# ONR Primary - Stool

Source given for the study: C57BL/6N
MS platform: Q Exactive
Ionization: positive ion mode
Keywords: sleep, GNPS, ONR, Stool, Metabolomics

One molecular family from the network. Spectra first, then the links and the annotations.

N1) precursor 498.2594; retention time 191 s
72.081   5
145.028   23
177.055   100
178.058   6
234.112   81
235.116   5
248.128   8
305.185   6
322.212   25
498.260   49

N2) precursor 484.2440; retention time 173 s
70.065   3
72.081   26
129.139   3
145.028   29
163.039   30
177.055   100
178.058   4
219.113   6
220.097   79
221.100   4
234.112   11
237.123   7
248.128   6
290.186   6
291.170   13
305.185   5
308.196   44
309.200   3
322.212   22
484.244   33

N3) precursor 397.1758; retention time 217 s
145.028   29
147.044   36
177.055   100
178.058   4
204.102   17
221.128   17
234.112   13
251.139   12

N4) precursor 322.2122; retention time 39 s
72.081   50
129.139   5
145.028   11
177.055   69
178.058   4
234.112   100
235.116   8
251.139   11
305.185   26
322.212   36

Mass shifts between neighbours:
N2 to N1: +14.015, +CH2
N4 to N1: +176.047, +C10H8O3
N3 to N1: +101.084, +C5H11NO

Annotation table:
N2: Level 3: C26H33N3O6 | [M+H]+ | Caffeoyl,feruloyl-spermidine or isomer | COc1cc(C=CC(=O)NCCCCNCCCNC(=O)C=Cc2ccc(O)c(O)c2)ccc1O
N1: Fragment formulas: 322.212 C17H28N3O3+, 305.185 C17H25N2O3+, 234.112 C13H16NO3+, 177.055 C10H9O3+, 145.028 C9H5O2+. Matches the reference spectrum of Di-feruloyl-spermidine. Formula C27H35N3O6, ion [M+H]+, structure c1cc(C=CC(=O)NCCCCNCCCNC(=O)C=Cc2ccc(O)c(OC)c2)cc(OC)c1O.
N4: Level 3: related to the [M+H]+ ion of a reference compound, NCCCCNCCCNC(=O)C=Cc1ccccc1, with +CH2O2 (+46.0055 Da). 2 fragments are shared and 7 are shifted. Likely C17H27N3O3, observed as [M+H]+.
N3: C22H25N2O5+; most likely C22H24N2O5 as [M+H]+. No structure assigned.
